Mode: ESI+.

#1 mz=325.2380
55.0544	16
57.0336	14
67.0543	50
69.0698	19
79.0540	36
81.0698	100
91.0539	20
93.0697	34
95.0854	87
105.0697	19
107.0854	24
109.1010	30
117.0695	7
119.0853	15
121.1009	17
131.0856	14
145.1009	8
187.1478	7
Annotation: C19H33O4+; most likely C19H32O4 as [M+H]+. No structure assigned. Energy setting: 27.5.
Assigned peaks: 55.0544 C4H7+; 57.0336 C3H5O+; 67.0543 C5H7+; 69.0698 C5H9+; 79.0540 C6H7+; 81.0698 C6H9+; 91.0539 C7H7+; 93.0697 C7H9+; 95.0854 C7H11+; 105.0697 C8H9+; 107.0854 C8H11+; 109.1010 C8H13+; 117.0695 C9H9+; 119.0853 C9H11+; 121.1009 C9H13+; 131.0856 C10H11+ (C9H22O4 lost); 145.1009 C11H13+ (C8H20O4 lost)

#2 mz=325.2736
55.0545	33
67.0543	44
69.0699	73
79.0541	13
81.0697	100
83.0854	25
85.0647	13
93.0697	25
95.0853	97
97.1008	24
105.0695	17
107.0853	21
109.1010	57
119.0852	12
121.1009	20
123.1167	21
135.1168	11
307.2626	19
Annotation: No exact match. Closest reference: FA 18:1;O2 ([M+H-H2O]+ 297.2424), shifted by +28.0313 (+C2H4). Ion formula C20H37O3+. Probably C2H4 more (chain two carbons longer, or two methyls); the site is not known. The formula is firmer than the structure. Energy setting: 27.5.
Assigned peaks: 55.0545 C4H7+; 67.0543 C5H7+; 69.0699 C5H9+; 79.0541 C6H7+; 81.0697 C6H9+; 83.0854 C6H11+; 85.0647 C5H9O+; 93.0697 C7H9+; 95.0853 C7H11+; 97.1008 C7H13+; 105.0695 C8H9+; 107.0853 C8H11+; 109.1010 C8H13+; 119.0852 C9H11+; 121.1009 C9H13+; 123.1167 C9H15+; 135.1168 C10H15+ (C10H22O3 lost); 307.2626 C20H35O2+ (H2O lost)

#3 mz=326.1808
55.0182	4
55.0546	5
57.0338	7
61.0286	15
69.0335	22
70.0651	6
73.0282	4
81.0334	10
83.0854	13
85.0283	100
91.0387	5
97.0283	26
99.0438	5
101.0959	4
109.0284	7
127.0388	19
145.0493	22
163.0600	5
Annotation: C13H28NO8+; most likely C13H24O8 as [M+NH4]+. No structure assigned. Class: Fatty Acyls. Energy setting: 27.5.
Assigned peaks: 55.0182 C3H3O+; 55.0546 C4H7+; 57.0338 C3H5O+; 61.0286 C2H5O2+; 69.0335 C4H5O+; 81.0334 C5H5O+; 83.0854 C6H11+; 85.0283 C4H5O2+; 91.0387 C3H7O3+; 97.0283 C5H5O2+; 99.0438 C5H7O2+; 109.0284 C6H5O2+; 127.0388 C6H7O3+ (C7H21NO5 lost); 145.0493 C6H9O4+ (C7H19NO4 lost); 163.0600 C6H11O5+ (C7H17NO3 lost)

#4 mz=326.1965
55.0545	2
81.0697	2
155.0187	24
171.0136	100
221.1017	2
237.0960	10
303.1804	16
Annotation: No annotation. Energy setting: 27.5.

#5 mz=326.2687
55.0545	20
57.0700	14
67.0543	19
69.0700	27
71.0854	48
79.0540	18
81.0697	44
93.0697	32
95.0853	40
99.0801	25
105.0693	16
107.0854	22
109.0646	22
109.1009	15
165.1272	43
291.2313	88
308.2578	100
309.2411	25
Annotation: The ion is C19H36NO3+. Energy setting: 27.5.
Assigned peaks: 55.0545 C4H7+; 57.0700 C4H9+; 67.0543 C5H7+; 69.0700 C5H9+; 71.0854 C5H11+; 79.0540 C6H7+; 81.0697 C6H9+; 93.0697 C7H9+; 95.0853 C7H11+; 99.0801 C6H11O+; 105.0693 C8H9+; 107.0854 C8H11+; 109.0646 C7H9O+; 109.1009 C8H13+; 165.1272 C11H17O+ (C8H19NO2 lost); 291.2313 C19H31O2+ (H2O + NH3 lost); 308.2578 C19H34NO2+ (H2O lost); 309.2411 C19H33O3+ (NH3 lost)

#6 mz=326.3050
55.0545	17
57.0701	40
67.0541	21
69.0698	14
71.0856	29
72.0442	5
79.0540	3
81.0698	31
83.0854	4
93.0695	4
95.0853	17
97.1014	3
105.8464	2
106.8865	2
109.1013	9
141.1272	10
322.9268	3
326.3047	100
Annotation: The ion is C20H40NO2+. Energy setting: 27.5.
Assigned peaks: 55.0545 C4H7+; 57.0701 C4H9+; 67.0541 C5H7+; 69.0698 C5H9+; 71.0856 C5H11+; 72.0442 C3H6NO+; 79.0540 C6H7+; 81.0698 C6H9+; 83.0854 C6H11+; 93.0695 C7H9+; 95.0853 C7H11+; 97.1014 C7H13+; 109.1013 C8H13+; 141.1272 C9H17O+ (C11H23NO lost); 326.3047 precursor

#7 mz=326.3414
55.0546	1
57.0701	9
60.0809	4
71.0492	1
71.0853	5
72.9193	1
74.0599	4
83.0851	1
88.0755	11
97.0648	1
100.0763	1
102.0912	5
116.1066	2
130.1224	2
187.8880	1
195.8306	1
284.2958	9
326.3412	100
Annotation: C21H44NO+; most likely C21H43NO as [M+H]+. No structure assigned. Class: Fatty Acyls. Energy setting: 27.5.
Structure candidates for C21H43NO [M+H]+, most likely first: 0.30 N-propyloctadecanamide, CCCCCCCCCCCCCCCCCC(=O)NCCC; 0.70 something else
Assigned peaks: 55.0546 C4H7+; 57.0701 C4H9+; 60.0809 C3H10N+; 71.0492 C4H7O+; 71.0853 C5H11+; 74.0599 C3H8NO+; 83.0851 C6H11+; 88.0755 C4H10NO+; 97.0648 C6H9O+; 100.0763 C5H10NO+; 102.0912 C5H12NO+; 116.1066 C6H14NO+; 130.1224 C7H16NO+ (C14H28 lost); 326.3412 precursor

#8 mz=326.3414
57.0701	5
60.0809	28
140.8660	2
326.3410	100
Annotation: The ion is C21H44NO+. Energy setting: 27.5.
Structure candidates for C21H44NO [M]+, most likely first: 0.14 trimethyl(octadecanoyl)azanium, CCCCCCCCCCCCCCCCCC(=O)[N+](C)(C)C; 0.08 trimethyl(3-oxooctadecyl)azanium, CCCCCCCCCCCCCCCC(=O)CC[N+](C)(C)C; 0.05 trimethyl(4-oxooctadecyl)azanium, CCCCCCCCCCCCCCC(=O)CCC[N+](C)(C)C; 0.05 trimethyl(8-oxooctadecyl)azanium, CCCCCCCCCCC(=O)CCCCCCC[N+](C)(C)C; 0.68 something else
Assigned peaks: 57.0701 C4H9+; 60.0809 C3H10N+; 326.3410 precursor

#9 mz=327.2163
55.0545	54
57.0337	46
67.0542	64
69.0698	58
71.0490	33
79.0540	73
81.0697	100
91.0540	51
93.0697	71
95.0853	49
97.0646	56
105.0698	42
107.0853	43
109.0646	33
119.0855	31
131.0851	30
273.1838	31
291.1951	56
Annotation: The ion is C18H31O5+. Energy setting: 27.5.
Assigned peaks: 55.0545 C4H7+; 57.0337 C3H5O+; 67.0542 C5H7+; 69.0698 C5H9+; 71.0490 C4H7O+; 79.0540 C6H7+; 81.0697 C6H9+; 91.0540 C7H7+; 93.0697 C7H9+; 95.0853 C7H11+; 97.0646 C6H9O+; 105.0698 C8H9+; 107.0853 C8H11+; 109.0646 C7H9O+; 119.0855 C9H11+; 131.0851 C10H11+ (C8H20O5 lost); 273.1838 C18H25O2+ (3 H2O lost); 291.1951 C18H27O3+ (2 H2O lost)

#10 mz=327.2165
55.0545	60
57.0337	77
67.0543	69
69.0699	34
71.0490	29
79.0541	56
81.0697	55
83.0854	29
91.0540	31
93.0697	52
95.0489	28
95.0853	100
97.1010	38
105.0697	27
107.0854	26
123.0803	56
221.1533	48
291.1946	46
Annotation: The ion is C18H31O5+. Energy setting: 27.5.
Assigned peaks: 55.0545 C4H7+; 57.0337 C3H5O+; 67.0543 C5H7+; 69.0699 C5H9+; 71.0490 C4H7O+; 79.0541 C6H7+; 81.0697 C6H9+; 83.0854 C6H11+; 91.0540 C7H7+; 93.0697 C7H9+; 95.0489 C6H7O+; 95.0853 C7H11+; 97.1010 C7H13+; 105.0697 C8H9+; 107.0854 C8H11+; 123.0803 C8H11O+; 221.1533 C14H21O2+ (C4H10O3 lost); 291.1946 C18H27O3+ (2 H2O lost)

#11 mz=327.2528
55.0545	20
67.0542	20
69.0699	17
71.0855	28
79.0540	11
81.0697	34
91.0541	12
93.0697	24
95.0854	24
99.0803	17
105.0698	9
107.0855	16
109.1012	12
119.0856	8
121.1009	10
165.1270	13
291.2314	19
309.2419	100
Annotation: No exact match. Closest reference: FA 18:2;O ([M+H]+ 297.2424), shifted by +30.0106 (+CH2O). So [M+H]+ of C19H34O4. The scaffold is a hypothesis. Energy setting: 27.5.
Assigned peaks: 55.0545 C4H7+; 67.0542 C5H7+; 69.0699 C5H9+; 71.0855 C5H11+; 79.0540 C6H7+; 81.0697 C6H9+; 91.0541 C7H7+; 93.0697 C7H9+; 95.0854 C7H11+; 99.0803 C6H11O+; 105.0698 C8H9+; 107.0855 C8H11+; 109.1012 C8H13+; 119.0856 C9H11+; 121.1009 C9H13+; 165.1270 C11H17O+ (C8H18O3 lost); 291.2314 C19H31O2+ (2 H2O lost); 309.2419 C19H33O3+ (H2O lost)

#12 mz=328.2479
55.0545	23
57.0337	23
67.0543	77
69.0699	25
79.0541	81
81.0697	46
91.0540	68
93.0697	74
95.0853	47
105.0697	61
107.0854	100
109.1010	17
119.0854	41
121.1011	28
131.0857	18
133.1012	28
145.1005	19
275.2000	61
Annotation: The ion is C18H34NO4+. Energy setting: 27.5.
Assigned peaks: 55.0545 C4H7+; 57.0337 C3H5O+; 67.0543 C5H7+; 69.0699 C5H9+; 79.0541 C6H7+; 81.0697 C6H9+; 91.0540 C7H7+; 93.0697 C7H9+; 95.0853 C7H11+; 105.0697 C8H9+; 107.0854 C8H11+; 109.1010 C8H13+; 119.0854 C9H11+; 121.1011 C9H13+; 131.0857 C10H11+ (C8H23NO4 lost); 133.1012 C10H13+ (C8H21NO4 lost); 145.1005 C11H13+ (C7H21NO4 lost); 275.2000 C18H27O2+ (2 H2O + NH3 lost)

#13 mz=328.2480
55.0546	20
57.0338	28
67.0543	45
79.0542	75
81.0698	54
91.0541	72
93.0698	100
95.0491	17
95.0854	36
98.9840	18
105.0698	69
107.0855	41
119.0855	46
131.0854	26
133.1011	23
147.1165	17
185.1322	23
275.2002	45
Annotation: C18H34NO4+; most likely C18H30O4 as [M+NH4]+. No structure assigned. Energy setting: 27.5.
Assigned peaks: 55.0546 C4H7+; 57.0338 C3H5O+; 67.0543 C5H7+; 79.0542 C6H7+; 81.0698 C6H9+; 91.0541 C7H7+; 93.0698 C7H9+; 95.0491 C6H7O+; 95.0854 C7H11+; 105.0698 C8H9+; 107.0855 C8H11+; 119.0855 C9H11+; 131.0854 C10H11+ (C8H23NO4 lost); 133.1011 C10H13+ (C8H21NO4 lost); 147.1165 C11H15+ (C7H19NO4 lost); 275.2002 C18H27O2+ (2 H2O + NH3 lost)

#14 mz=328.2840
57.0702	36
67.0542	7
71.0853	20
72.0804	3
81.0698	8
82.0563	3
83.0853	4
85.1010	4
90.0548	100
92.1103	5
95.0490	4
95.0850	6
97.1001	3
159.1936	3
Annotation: [M+H]+, C19H37NO3, C(=O)(CCCCCCCCCCCCCCC)NC(C)C(=O)O, Ala-C16:0 [level 2] Branching and double-bond position are not determined by this spectrum. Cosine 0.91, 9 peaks. Energy setting: 27.5.
Assigned peaks: 57.0702 C4H9+; 67.0542 C5H7+; 71.0853 C5H11+; 81.0698 C6H9+; 83.0853 C6H11+; 85.1010 C6H13+; 90.0548 C3H8NO2+; 95.0850 C7H11+; 97.1001 C7H13+

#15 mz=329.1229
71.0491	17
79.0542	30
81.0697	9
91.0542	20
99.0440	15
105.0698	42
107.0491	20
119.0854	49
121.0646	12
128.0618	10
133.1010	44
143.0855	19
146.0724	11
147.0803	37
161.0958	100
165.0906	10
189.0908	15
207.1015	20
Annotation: C15H21O8+; most likely C15H20O8 as [M+H]+. No structure assigned. Energy setting: 27.5.
Assigned peaks: 71.0491 C4H7O+; 79.0542 C6H7+; 81.0697 C6H9+; 91.0542 C7H7+; 99.0440 C5H7O2+; 105.0698 C8H9+; 107.0491 C7H7O+; 119.0854 C9H11+; 121.0646 C8H9O+; 128.0618 C10H8+•; 133.1010 C10H13+ (C5H8O8 lost); 143.0855 C11H11+ (C4H10O8 lost); 146.0724 C10H10O+•; 147.0803 C10H11O+ (C5H10O7 lost); 161.0958 C11H13O+ (C4H8O7 lost); 165.0906 C10H13O2+ (C5H8O6 lost); 189.0908 C12H13O2+ (C3H8O6 lost); 207.1015 C12H15O3+ (C3H6O5 lost)

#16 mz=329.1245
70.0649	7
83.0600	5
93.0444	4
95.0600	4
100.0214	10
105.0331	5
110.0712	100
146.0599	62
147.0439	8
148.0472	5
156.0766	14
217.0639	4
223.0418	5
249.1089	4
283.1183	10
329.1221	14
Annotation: C16H17N4O4+; most likely C16H16N4O4 as [M+H]+. No structure assigned. Class: Carboxylic acids and derivatives. Energy setting: 27.5.
Structure candidates for C16H16N4O4 [M+H]+, most likely first: 0.21 O=C1NC(C(=O)NC(Cc2cnc[nH]2)C(=O)O)Cc2ccccc21; 0.05 O=C(Cc1c[nH]c2ccc(O)cc12)NC(Cc1cnc[nH]1)C(=O)O (in silico); 0.74 something else
Assigned peaks: 70.0649 C4H8N+; 83.0600 C4H7N2+; 93.0444 C5H5N2+; 95.0600 C5H7N2+; 105.0331 C7H5O+; 110.0712 C5H8N3+; 146.0599 C9H8NO+ (C7H9N3O3 lost); 147.0439 C9H7O2+ (C7H10N4O2 lost); 156.0766 C6H10N3O2+ (C10H7NO2 lost); 283.1183 C15H15N4O2+ (CH2O2 lost); 329.1221 precursor

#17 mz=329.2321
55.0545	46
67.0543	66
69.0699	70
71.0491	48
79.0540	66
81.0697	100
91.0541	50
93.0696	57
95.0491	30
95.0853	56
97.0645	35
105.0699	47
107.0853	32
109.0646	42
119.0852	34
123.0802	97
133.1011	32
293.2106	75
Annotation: The ion is C18H33O5+. Energy setting: 27.5.
Assigned peaks: 55.0545 C4H7+; 67.0543 C5H7+; 69.0699 C5H9+; 71.0491 C4H7O+; 79.0540 C6H7+; 81.0697 C6H9+; 91.0541 C7H7+; 93.0696 C7H9+; 95.0491 C6H7O+; 95.0853 C7H11+; 97.0645 C6H9O+; 105.0699 C8H9+; 107.0853 C8H11+; 109.0646 C7H9O+; 119.0852 C9H11+; 123.0802 C8H11O+; 133.1011 C10H13+ (C8H20O5 lost); 293.2106 C18H29O3+ (2 H2O lost)

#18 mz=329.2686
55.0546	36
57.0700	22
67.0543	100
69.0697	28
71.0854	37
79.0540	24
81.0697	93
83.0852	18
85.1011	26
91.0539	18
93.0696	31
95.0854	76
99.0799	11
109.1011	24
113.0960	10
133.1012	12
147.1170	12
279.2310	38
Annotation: C19H37O4+; most likely C19H36O4 as [M+H]+. No structure assigned. Energy setting: 27.5.
Assigned peaks: 55.0546 C4H7+; 57.0700 C4H9+; 67.0543 C5H7+; 69.0697 C5H9+; 71.0854 C5H11+; 79.0540 C6H7+; 81.0697 C6H9+; 83.0852 C6H11+; 85.1011 C6H13+; 91.0539 C7H7+; 93.0696 C7H9+; 95.0854 C7H11+; 99.0799 C6H11O+; 109.1011 C8H13+; 113.0960 C7H13O+; 133.1012 C10H13+ (C9H24O4 lost); 147.1170 C11H15+ (C8H22O4 lost); 279.2310 C18H31O2+ (CH6O2 lost)

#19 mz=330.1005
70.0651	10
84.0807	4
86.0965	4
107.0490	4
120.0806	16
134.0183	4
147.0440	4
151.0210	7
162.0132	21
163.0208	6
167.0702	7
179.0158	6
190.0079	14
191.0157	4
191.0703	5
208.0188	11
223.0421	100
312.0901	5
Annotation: Formula C14H19NO6S ([M+H]+), rings plus double bonds: 6. No structure assigned. Energy setting: 27.5.
Assigned peaks: 70.0651 C4H8N+; 84.0807 C5H10N+; 86.0965 C5H12N+; 120.0806 C8H10N+; 147.0440 C9H7O2+ (C5H13NO4S lost); 151.0210 C8H7OS+ (C6H13NO5 lost); 162.0132 C9H6OS+•; 163.0208 C9H7OS+ (C5H13NO5 lost); 167.0702 C9H11O3+ (C5H9NO3S lost); 179.0158 C9H7O2S+ (C5H13NO4 lost); 191.0703 C11H11O3+ (C3H9NO3S lost); 208.0188 C10H8O3S+•; 223.0421 C11H11O3S+ (C3H9NO3 lost); 312.0901 C14H18NO5S+ (H2O lost)

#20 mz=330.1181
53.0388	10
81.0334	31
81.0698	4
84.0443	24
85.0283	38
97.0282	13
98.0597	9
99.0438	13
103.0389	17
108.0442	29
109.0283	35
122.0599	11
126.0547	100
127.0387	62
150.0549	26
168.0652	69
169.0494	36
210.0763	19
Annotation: The ion is C14H20NO8+. Energy setting: 27.5.
Assigned peaks: 53.0388 C4H5+; 81.0334 C5H5O+; 81.0698 C6H9+; 84.0443 C4H6NO+; 85.0283 C4H5O2+; 97.0282 C5H5O2+; 98.0597 C5H8NO+; 99.0438 C5H7O2+; 103.0389 C4H7O3+; 108.0442 C6H6NO+; 109.0283 C6H5O2+; 122.0599 C7H8NO+; 126.0547 C6H8NO2+; 127.0387 C6H7O3+; 150.0549 C8H8NO2+ (C6H12O6 lost); 168.0652 C8H10NO3+ (C6H10O5 lost); 169.0494 C8H9O4+ (C6H11NO4 lost); 210.0763 C10H12NO4+ (C4H8O4 lost)

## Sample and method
Species named by the depositors: Glycine max
Instrument: Q Exactive
Title: Reference metabolome of Glycine max, several tissues, redundant spectra removed
